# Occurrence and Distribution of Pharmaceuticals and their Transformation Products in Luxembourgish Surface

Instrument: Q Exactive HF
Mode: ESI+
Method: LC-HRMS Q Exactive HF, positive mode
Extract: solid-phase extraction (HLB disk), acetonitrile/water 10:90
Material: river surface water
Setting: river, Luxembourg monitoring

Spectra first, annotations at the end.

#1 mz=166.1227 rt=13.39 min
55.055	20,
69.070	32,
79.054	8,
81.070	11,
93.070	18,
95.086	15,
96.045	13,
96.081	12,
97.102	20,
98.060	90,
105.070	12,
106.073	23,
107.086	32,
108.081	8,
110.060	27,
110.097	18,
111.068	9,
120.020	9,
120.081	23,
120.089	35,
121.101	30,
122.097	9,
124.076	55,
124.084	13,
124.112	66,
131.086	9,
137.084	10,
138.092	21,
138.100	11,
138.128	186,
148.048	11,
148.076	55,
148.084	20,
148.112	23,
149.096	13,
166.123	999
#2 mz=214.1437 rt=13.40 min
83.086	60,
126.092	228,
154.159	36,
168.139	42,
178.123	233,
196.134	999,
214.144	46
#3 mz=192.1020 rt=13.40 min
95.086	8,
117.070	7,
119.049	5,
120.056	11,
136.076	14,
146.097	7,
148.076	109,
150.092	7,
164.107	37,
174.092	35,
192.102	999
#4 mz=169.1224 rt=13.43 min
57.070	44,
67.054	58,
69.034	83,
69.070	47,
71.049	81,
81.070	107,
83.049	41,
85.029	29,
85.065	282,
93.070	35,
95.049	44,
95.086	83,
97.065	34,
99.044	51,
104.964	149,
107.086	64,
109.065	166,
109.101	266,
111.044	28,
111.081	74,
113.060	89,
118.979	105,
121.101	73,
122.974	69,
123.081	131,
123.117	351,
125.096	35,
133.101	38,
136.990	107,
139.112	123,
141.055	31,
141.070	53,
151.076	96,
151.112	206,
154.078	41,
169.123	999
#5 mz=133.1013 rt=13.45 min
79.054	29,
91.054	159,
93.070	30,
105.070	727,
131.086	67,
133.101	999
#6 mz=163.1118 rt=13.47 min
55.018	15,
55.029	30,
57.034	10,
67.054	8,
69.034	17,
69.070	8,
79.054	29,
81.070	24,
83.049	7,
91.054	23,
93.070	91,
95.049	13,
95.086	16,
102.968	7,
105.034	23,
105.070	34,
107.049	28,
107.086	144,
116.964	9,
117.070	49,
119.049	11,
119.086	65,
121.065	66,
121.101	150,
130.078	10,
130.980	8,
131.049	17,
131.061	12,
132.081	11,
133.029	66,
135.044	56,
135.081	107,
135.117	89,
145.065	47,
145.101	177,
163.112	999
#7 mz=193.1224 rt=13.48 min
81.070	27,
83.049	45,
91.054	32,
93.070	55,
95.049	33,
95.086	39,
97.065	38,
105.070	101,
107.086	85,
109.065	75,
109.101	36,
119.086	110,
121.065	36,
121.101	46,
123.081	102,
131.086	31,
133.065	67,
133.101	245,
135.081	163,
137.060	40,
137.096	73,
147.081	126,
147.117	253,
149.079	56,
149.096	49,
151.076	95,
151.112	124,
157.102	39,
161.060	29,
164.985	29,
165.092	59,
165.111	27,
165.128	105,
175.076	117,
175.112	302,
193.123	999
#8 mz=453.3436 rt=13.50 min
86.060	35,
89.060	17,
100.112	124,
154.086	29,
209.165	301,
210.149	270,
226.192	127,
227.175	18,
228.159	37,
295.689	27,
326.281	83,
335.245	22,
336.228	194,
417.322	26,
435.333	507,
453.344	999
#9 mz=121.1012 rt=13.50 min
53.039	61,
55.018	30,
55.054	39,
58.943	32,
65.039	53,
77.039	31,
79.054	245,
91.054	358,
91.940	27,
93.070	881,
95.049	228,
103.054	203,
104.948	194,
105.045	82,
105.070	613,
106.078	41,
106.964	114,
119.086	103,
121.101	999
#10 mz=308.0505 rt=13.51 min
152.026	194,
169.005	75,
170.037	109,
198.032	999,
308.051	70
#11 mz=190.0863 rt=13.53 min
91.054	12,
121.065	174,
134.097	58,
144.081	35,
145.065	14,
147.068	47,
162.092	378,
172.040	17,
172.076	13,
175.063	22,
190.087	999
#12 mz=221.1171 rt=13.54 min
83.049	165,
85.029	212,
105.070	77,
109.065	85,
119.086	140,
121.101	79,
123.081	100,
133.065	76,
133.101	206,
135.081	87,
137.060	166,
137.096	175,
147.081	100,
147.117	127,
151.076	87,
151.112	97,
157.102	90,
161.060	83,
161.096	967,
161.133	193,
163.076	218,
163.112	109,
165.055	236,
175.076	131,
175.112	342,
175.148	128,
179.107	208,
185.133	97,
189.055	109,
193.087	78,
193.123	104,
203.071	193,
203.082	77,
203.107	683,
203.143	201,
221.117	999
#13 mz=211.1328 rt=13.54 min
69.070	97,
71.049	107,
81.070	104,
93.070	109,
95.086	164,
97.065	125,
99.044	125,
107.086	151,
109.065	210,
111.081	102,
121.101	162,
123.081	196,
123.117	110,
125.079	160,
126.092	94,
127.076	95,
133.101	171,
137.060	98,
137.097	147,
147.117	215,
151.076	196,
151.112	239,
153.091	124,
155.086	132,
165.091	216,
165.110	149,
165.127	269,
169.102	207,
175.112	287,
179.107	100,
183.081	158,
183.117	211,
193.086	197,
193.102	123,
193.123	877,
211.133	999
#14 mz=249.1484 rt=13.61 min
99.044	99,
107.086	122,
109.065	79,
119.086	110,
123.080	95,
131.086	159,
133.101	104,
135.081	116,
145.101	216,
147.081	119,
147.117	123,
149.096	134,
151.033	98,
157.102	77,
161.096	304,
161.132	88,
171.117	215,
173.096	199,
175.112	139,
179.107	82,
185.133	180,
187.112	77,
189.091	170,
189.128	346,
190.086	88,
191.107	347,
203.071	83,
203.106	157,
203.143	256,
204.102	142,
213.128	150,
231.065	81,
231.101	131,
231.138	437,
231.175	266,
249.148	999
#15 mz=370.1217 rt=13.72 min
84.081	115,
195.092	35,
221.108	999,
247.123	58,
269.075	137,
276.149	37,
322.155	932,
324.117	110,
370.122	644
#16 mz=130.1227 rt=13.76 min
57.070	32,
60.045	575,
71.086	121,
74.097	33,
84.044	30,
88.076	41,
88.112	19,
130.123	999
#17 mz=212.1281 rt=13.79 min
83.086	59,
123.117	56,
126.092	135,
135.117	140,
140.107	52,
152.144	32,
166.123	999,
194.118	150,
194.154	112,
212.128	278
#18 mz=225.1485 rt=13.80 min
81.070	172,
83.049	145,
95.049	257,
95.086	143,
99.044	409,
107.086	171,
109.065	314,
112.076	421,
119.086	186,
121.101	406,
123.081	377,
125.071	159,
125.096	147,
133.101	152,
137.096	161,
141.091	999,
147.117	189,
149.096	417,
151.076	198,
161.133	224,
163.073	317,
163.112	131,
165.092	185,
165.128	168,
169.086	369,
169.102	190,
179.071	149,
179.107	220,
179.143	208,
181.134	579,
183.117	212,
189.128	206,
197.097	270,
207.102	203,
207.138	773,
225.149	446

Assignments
1 (166.1227): Ion formula C10H16NO+; adduct and structure open. Confidence 0.96.
Peaks: m/z 166.123 C10H16NO+ (precursor); m/z 149.096 C10H13O+ (NH3 lost); m/z 148.112 C10H14N+ (H2O lost); m/z 138.128 C9H16N+ (CO lost); m/z 138.092 C8H12NO+ (C2H4 lost); m/z 131.086 C10H11+ (H2O + NH3 lost); m/z 124.112 C8H14N+ (C2H2O lost); m/z 124.076 C7H10NO+ (C3H6 lost); m/z 121.101 C9H13+ (CH3NO lost); m/z 120.081 C8H10N+ (C2H6O lost); m/z 110.097 C7H12N+ (C3H4O lost); m/z 110.060 C6H8NO+ (C4H8 lost); m/z 108.081 C7H10N+ (C3H6O lost); m/z 107.086 C8H11+ (C2H5NO lost); m/z 105.070 C8H9+ (C2H7NO lost); m/z 98.060 C5H8NO+ (C5H8 lost); m/z 97.102 C7H13+ (C3H3NO lost); m/z 96.081 C6H10N+ (C4H6O lost); m/z 96.045 C5H6NO+ (C5H10 lost); m/z 95.086 C7H11+ (C3H5NO lost); m/z 93.070 C7H9+ (C3H7NO lost); m/z 81.070 C6H9+ (C4H7NO lost); m/z 79.054 C6H7+ (C4H9NO lost); m/z 69.070 C5H9+ (C5H7NO lost); m/z 55.055 C4H7+ (C6H9NO lost)
2 (214.1437): Ion formula C11H20NO3+; adduct and structure open.
Peaks: m/z 214.144 C11H20NO3+ (precursor); m/z 196.134 C11H18NO2+ (H2O lost); m/z 178.123 C11H16NO+ (2 H2O lost); m/z 168.139 C10H18NO+ (CH2O2 lost); m/z 126.092 C7H12NO+ (C4H8O2 lost); m/z 83.086 C6H11+ (C5H9NO3 lost)
3 (192.1020): Ion formula C11H14NO2+; adduct and structure open. Confidence 0.99.
Peaks: m/z 192.102 C11H14NO2+ (precursor); m/z 174.092 C11H12NO+ (H2O lost); m/z 164.107 C10H14NO+ (CO lost); m/z 150.092 C9H12NO+ (C2H2O lost); m/z 148.076 C9H10NO+ (C2H4O lost); m/z 146.097 C10H12N+ (CH2O2 lost); m/z 136.076 C8H10NO+ (C3H4O lost); m/z 119.049 C8H7O+ (C3H7NO lost); m/z 117.070 C9H9+ (C2H5NO2 lost); m/z 95.086 C7H11+ (C4H3NO2 lost)
4 (169.1224): Ion formula C10H17O2+; adduct and structure open. Confidence 1.00.
Peaks: m/z 169.123 C10H17O2+ (precursor); m/z 151.112 C10H15O+ (H2O lost); m/z 139.112 C9H15O+ (CH2O lost); m/z 133.101 C10H13+ (2 H2O lost); m/z 125.096 C8H13O+ (C2H4O lost); m/z 123.117 C9H15+ (CH2O2 lost); m/z 123.081 C8H11O+ (C2H6O lost); m/z 121.101 C9H13+ (CH4O2 lost); m/z 113.060 C6H9O2+ (C4H8 lost); m/z 111.081 C7H11O+ (C3H6O lost); m/z 111.044 C6H7O2+ (C4H10 lost); m/z 109.101 C8H13+ (C2H4O2 lost); m/z 109.065 C7H9O+ (C3H8O lost); m/z 107.086 C8H11+ (C2H6O2 lost); m/z 99.044 C5H7O2+ (C5H10 lost); m/z 97.065 C6H9O+ (C4H8O lost); m/z 95.086 C7H11+ (C3H6O2 lost); m/z 95.049 C6H7O+ (C4H10O lost); m/z 93.070 C7H9+ (C3H8O2 lost); m/z 85.065 C5H9O+ (C5H8O lost); m/z 85.029 C4H5O2+ (C6H12 lost); m/z 83.049 C5H7O+ (C5H10O lost); m/z 81.070 C6H9+ (C4H8O2 lost); m/z 71.049 C4H7O+ (C6H10O lost); m/z 69.070 C5H9+ (C5H8O2 lost); m/z 69.034 C4H5O+ (C6H12O lost); m/z 67.054 C5H7+ (C5H10O2 lost); m/z 57.070 C4H9+ (C6H8O2 lost)
5 (133.1013): Ion formula C10H13+; adduct and structure open. Confidence 1.00.
Peaks: m/z 133.101 C10H13+ (precursor); m/z 105.070 C8H9+ (C2H4 lost); m/z 93.070 C7H9+ (C3H4 lost); m/z 91.054 C7H7+ (C3H6 lost); m/z 79.054 C6H7+ (C4H6 lost)
6 (163.1118): Ion formula C11H15O+; adduct and structure open. Confidence 1.00.
Peaks: m/z 163.112 C11H15O+ (precursor); m/z 145.101 C11H13+ (H2O lost); m/z 135.117 C10H15+ (CO lost); m/z 135.081 C9H11O+ (C2H4 lost); m/z 121.101 C9H13+ (C2H2O lost); m/z 121.065 C8H9O+ (C3H6 lost); m/z 119.086 C9H11+ (C2H4O lost); m/z 119.049 C8H7O+ (C3H8 lost); m/z 117.070 C9H9+ (C2H6O lost); m/z 107.086 C8H11+ (C3H4O lost); m/z 107.049 C7H7O+ (C4H8 lost); m/z 105.070 C8H9+ (C3H6O lost); m/z 105.034 C7H5O+ (C4H10 lost); m/z 95.086 C7H11+ (C4H4O lost); m/z 95.049 C6H7O+ (C5H8 lost); m/z 93.070 C7H9+ (C4H6O lost); m/z 91.054 C7H7+ (C4H8O lost); m/z 83.049 C5H7O+ (C6H8 lost); m/z 81.070 C6H9+ (C5H6O lost); m/z 79.054 C6H7+ (C5H8O lost); m/z 69.070 C5H9+ (C6H6O lost); m/z 69.034 C4H5O+ (C7H10 lost); m/z 67.054 C5H7+ (C6H8O lost); m/z 55.018 C3H3O+ (C8H12 lost)
7 (193.1224): Ion formula C12H17O2+; adduct and structure open.
Peaks: m/z 193.123 C12H17O2+ (precursor); m/z 175.112 C12H15O+ (H2O lost); m/z 165.128 C11H17O+ (CO lost); m/z 165.092 C10H13O2+ (C2H4 lost); m/z 157.102 C12H13+ (2 H2O lost); m/z 151.112 C10H15O+ (C2H2O lost); m/z 151.076 C9H11O2+ (C3H6 lost); m/z 149.096 C10H13O+ (C2H4O lost); m/z 147.117 C11H15+ (CH2O2 lost); m/z 147.081 C10H11O+ (C2H6O lost); m/z 137.096 C9H13O+ (C3H4O lost); m/z 137.060 C8H9O2+ (C4H8 lost); m/z 135.081 C9H11O+ (C3H6O lost); m/z 133.101 C10H13+ (C2H4O2 lost); m/z 133.065 C9H9O+ (C3H8O lost); m/z 131.086 C10H11+ (C2H6O2 lost); m/z 123.081 C8H11O+ (C4H6O lost); m/z 121.101 C9H13+ (C3H4O2 lost); m/z 121.065 C8H9O+ (C4H8O lost); m/z 119.086 C9H11+ (C3H6O2 lost); m/z 109.101 C8H13+ (C4H4O2 lost); m/z 109.065 C7H9O+ (C5H8O lost); m/z 107.086 C8H11+ (C4H6O2 lost); m/z 105.070 C8H9+ (C4H8O2 lost); m/z 97.065 C6H9O+ (C6H8O lost); m/z 95.086 C7H11+ (C5H6O2 lost); m/z 95.049 C6H7O+ (C6H10O lost); m/z 93.070 C7H9+ (C5H8O2 lost); m/z 91.054 C7H7+ (C5H10O2 lost); m/z 83.049 C5H7O+ (C7H10O lost); m/z 81.070 C6H9+ (C6H8O2 lost)
8 (453.3436): Ion formula C24H45N4O4+; adduct and structure open. Confidence 1.00.
Peaks: m/z 453.344 C24H45N4O4+ (precursor); m/z 435.333 C24H43N4O3+ (H2O lost); m/z 417.322 C24H41N4O2+ (2 H2O lost); m/z 336.228 C18H30N3O3+ (C6H15NO lost); m/z 335.245 C18H31N4O2+ (C6H14O2 lost); m/z 326.281 C18H36N3O2+ (C6H9NO2 lost); m/z 228.159 C12H22NO3+; m/z 226.192 C12H24N3O+; m/z 210.149 C12H20NO2+; m/z 209.165 C12H21N2O+; m/z 154.086 C8H12NO2+; m/z 100.112 C6H14N+; m/z 86.060 C4H8NO+
9 (121.1012): Ion formula C9H13+; adduct and structure open.
Peaks: m/z 121.101 C9H13+ (precursor); m/z 105.070 C8H9+ (CH4 lost); m/z 93.070 C7H9+ (C2H4 lost); m/z 91.054 C7H7+ (C2H6 lost); m/z 79.054 C6H7+ (C3H6 lost); m/z 65.039 C5H5+ (C4H8 lost); m/z 55.054 C4H7+ (C5H6 lost); m/z 53.039 C4H5+ (C5H8 lost)
10 (308.0505): [M+H]+ of C15H14ClNO2S: Clopidogrel carboxylic acid, O=C(O)C(c1ccccc1Cl)N1CCc2sccc2C1.
Peaks: m/z 308.051 C15H15ClNO2S+ (precursor); m/z 198.032 C9H9ClNO2+ (C6H6S lost); m/z 170.037 C8H9ClNO+ (C7H6OS lost); m/z 169.005 C8H6ClO2+ from *C(C(=O)O)c1ccccc1Cl; m/z 152.026 C8H7ClN+ (C7H8O2S lost)
Chance of each structure for C15H14ClNO2S [M+H]+: Clopidogrel carboxylic acid, O=C(O)C(c1ccccc1Cl)N1CCc2sccc2C1 (0.99); not listed (0.01)
11 (190.0863): Ion formula C11H12NO2+; adduct and structure open.
Peaks: m/z 190.087 C11H12NO2+ (precursor); m/z 162.092 C10H12NO+ (CO lost); m/z 147.068 C9H9NO+•; m/z 144.081 C10H10N+ (CH2O2 lost); m/z 134.097 C9H12N+ (C2O2 lost); m/z 121.065 C8H9O+ (C3H3NO lost)
12 (221.1171): Ion formula C13H17O3+; adduct and structure open.
Peaks: m/z 221.117 C13H17O3+ (precursor); m/z 203.107 C13H15O2+ (H2O lost); m/z 193.123 C12H17O2+ (CO lost); m/z 193.087 C11H13O3+ (C2H4 lost); m/z 179.107 C11H15O2+ (C2H2O lost); m/z 175.112 C12H15O+ (CH2O2 lost); m/z 175.076 C11H11O2+ (C2H6O lost); m/z 165.055 C9H9O3+ (C4H8 lost); m/z 163.112 C11H15O+ (C2H2O2 lost); m/z 163.076 C10H11O2+ (C3H6O lost); m/z 161.096 C11H13O+ (C2H4O2 lost); m/z 161.060 C10H9O2+ (C3H8O lost); m/z 157.102 C12H13+ (CH2O2 + H2O lost); m/z 151.112 C10H15O+ (C3H2O2 lost); m/z 151.076 C9H11O2+ (C4H6O lost); m/z 147.117 C11H15+ (C2H2O3 lost); m/z 147.081 C10H11O+ (C3H6O2 lost); m/z 137.096 C9H13O+ (C4H4O2 lost); m/z 137.060 C8H9O2+ (C5H8O lost); m/z 135.081 C9H11O+ (C4H6O2 lost); m/z 133.101 C10H13+ (C3H4O3 lost); m/z 133.065 C9H9O+ (C4H8O2 lost); m/z 123.081 C8H11O+ (C5H6O2 lost); m/z 121.101 C9H13+ (C4H4O3 lost); m/z 119.086 C9H11+ (C4H6O3 lost); m/z 109.065 C7H9O+ (C6H8O2 lost); m/z 105.070 C8H9+ (C5H8O3 lost); m/z 85.029 C4H5O2+ (C9H12O lost); m/z 83.049 C5H7O+ (C8H10O2 lost)
13 (211.1328): Ion formula C12H19O3+; adduct and structure open.
Peaks: m/z 211.133 C12H19O3+ (precursor); m/z 193.123 C12H17O2+ (H2O lost); m/z 179.107 C11H15O2+ (CH4O lost); m/z 175.112 C12H15O+ (2 H2O lost); m/z 165.127 C11H17O+ (CH2O2 lost); m/z 165.091 C10H13O2+ (C2H6O lost); m/z 153.091 C9H13O2+ (C3H6O lost); m/z 151.112 C10H15O+ (C2H4O2 lost); m/z 151.076 C9H11O2+ (C3H8O lost); m/z 147.117 C11H15+ (CH2O2 + H2O lost); m/z 137.097 C9H13O+ (C3H6O2 lost); m/z 137.060 C8H9O2+ (C4H10O lost); m/z 133.101 C10H13+ (C2H6O3 lost); m/z 127.076 C7H11O2+ (C5H8O lost); m/z 123.117 C9H15+ (C3H4O3 lost); m/z 123.081 C8H11O+ (C4H8O2 lost); m/z 121.101 C9H13+ (C3H6O3 lost); m/z 111.081 C7H11O+ (C5H8O2 lost); m/z 109.065 C7H9O+ (C5H10O2 lost); m/z 107.086 C8H11+ (C4H8O3 lost); m/z 99.044 C5H7O2+ (C7H12O lost); m/z 97.065 C6H9O+ (C6H10O2 lost); m/z 95.086 C7H11+ (C5H8O3 lost); m/z 93.070 C7H9+ (C5H10O3 lost); m/z 81.070 C6H9+ (C6H10O3 lost); m/z 71.049 C4H7O+ (C8H12O2 lost); m/z 69.070 C5H9+ (C7H10O3 lost)
14 (249.1484): C15H21O3+; most likely C15H20O3 as [M+H]+. No structure assigned. Likely class: Prenol lipids. Confidence 0.80.
Peaks: m/z 249.148 C15H21O3+ (precursor); m/z 231.138 C15H19O2+ (H2O lost); m/z 213.128 C15H17O+ (2 H2O lost); m/z 203.143 C14H19O+ (CH2O2 lost); m/z 203.106 C13H15O2+ (C2H6O lost); m/z 191.107 C12H15O2+ (C3H6O lost); m/z 189.128 C13H17O+ (C2H4O2 lost); m/z 189.091 C12H13O2+ (C3H8O lost); m/z 187.112 C13H15O+ (C2H6O2 lost); m/z 185.133 C14H17+ (CH2O2 + H2O lost); m/z 179.107 C11H15O2+ (C4H6O lost); m/z 175.112 C12H15O+ (C3H6O2 lost); m/z 173.096 C12H13O+ (C3H8O2 lost); m/z 171.117 C13H15+ (C2H6O3 lost); m/z 161.132 C12H17+ (C3H4O3 lost); m/z 161.096 C11H13O+ (C4H8O2 lost); m/z 157.102 C12H13+ (C3H8O3 lost); m/z 149.096 C10H13O+ (C5H8O2 lost); m/z 147.117 C11H15+ (C4H6O3 lost); m/z 147.081 C10H11O+ (C5H10O2 lost); m/z 145.101 C11H13+ (C4H8O3 lost); m/z 135.081 C9H11O+ (C6H10O2 lost); m/z 133.101 C10H13+ (C5H8O3 lost); m/z 131.086 C10H11+ (C5H10O3 lost); m/z 123.080 C8H11O+ (C7H10O2 lost); m/z 119.086 C9H11+ (C6H10O3 lost); m/z 109.065 C7H9O+ (C8H12O2 lost); m/z 107.086 C8H11+ (C7H10O3 lost); m/z 99.044 C5H7O2+ (C10H14O lost)
15 (370.1217): C19H20N3O3S+; most likely C19H19N3O3S as [M+H]+. No structure assigned.
Peaks: m/z 370.122 C19H20N3O3S+ (precursor); m/z 324.117 C18H18N3OS+ (CH2O2 lost); m/z 322.155 C19H20N3O2+ (OS lost); m/z 269.075 C15H13N2OS+ (C4H7NO2 lost); m/z 247.123 C17H15N2+ (C2H5NO3S lost); m/z 221.108 C15H13N2+ (C4H7NO3S lost); m/z 84.081 C5H10N+
Chance of each structure for C19H19N3O3S [M+H]+: O=C(O)CN1CCN(C2=Nc3ccccc3S(=O)c3ccccc32)CC1 (in silico) (0.22); not listed (0.78)
16 (130.1227): C7H16NO+; most likely C7H15NO as [M+H]+. No structure assigned.
Peaks: m/z 130.123 C7H16NO+ (precursor); m/z 88.076 C4H10NO+ (C3H6 lost); m/z 74.097 C4H12N+ (C3H4O lost); m/z 71.086 C5H11+ (C2H5NO lost); m/z 60.045 C2H6NO+ (C5H10 lost); m/z 57.070 C4H9+ (C3H7NO lost)
Chance of each structure for C7H15NO [M+H]+: N-pentylacetamide, CCCCCNC(C)=O (0.07); N-(3-Methylbutyl)acetamide, CC(=O)NCCC(C)C (0.04); not listed (0.89)
17 (212.1281): Ion formula C11H18NO3+; adduct and structure open.
Peaks: m/z 212.128 C11H18NO3+ (precursor); m/z 194.118 C11H16NO2+ (H2O lost); m/z 166.123 C10H16NO+ (CH2O2 lost); m/z 140.107 C8H14NO+ (C3H4O2 lost); m/z 135.117 C10H15+ (CH3NO3 lost); m/z 126.092 C7H12NO+ (C4H6O2 lost); m/z 123.117 C9H15+ (C2H3NO3 lost); m/z 83.086 C6H11+ (C5H7NO3 lost)
18 (225.1485): C13H21O3+; most likely C13H20O3 as [M+H]+. No structure assigned. Confidence 0.92.
Peaks: m/z 225.149 C13H21O3+ (precursor); m/z 207.138 C13H19O2+ (H2O lost); m/z 189.128 C13H17O+ (2 H2O lost); m/z 179.143 C12H19O+ (CH2O2 lost); m/z 179.107 C11H15O2+ (C2H6O lost); m/z 169.086 C9H13O3+ (C4H8 lost); m/z 165.128 C11H17O+ (C2H4O2 lost); m/z 165.092 C10H13O2+ (C3H8O lost); m/z 163.112 C11H15O+ (C2H6O2 lost); m/z 161.133 C12H17+ (CH2O2 + H2O lost); m/z 151.076 C9H11O2+ (C4H10O lost); m/z 149.096 C10H13O+ (C3H8O2 lost); m/z 147.117 C11H15+ (C2H6O3 lost); m/z 141.091 C8H13O2+ (C5H8O lost); m/z 137.096 C9H13O+ (C4H8O2 lost); m/z 133.101 C10H13+ (C3H8O3 lost); m/z 125.096 C8H13O+ (C5H8O2 lost); m/z 123.081 C8H11O+ (C5H10O2 lost); m/z 121.101 C9H13+ (C4H8O3 lost); m/z 119.086 C9H11+ (C4H10O3 lost); m/z 109.065 C7H9O+ (C6H12O2 lost); m/z 107.086 C8H11+ (C5H10O3 lost); m/z 99.044 C5H7O2+ (C8H14O lost); m/z 95.086 C7H11+ (C6H10O3 lost); m/z 95.049 C6H7O+ (C7H14O2 lost); m/z 83.049 C5H7O+ (C8H14O2 lost); m/z 81.070 C6H9+ (C7H12O3 lost)
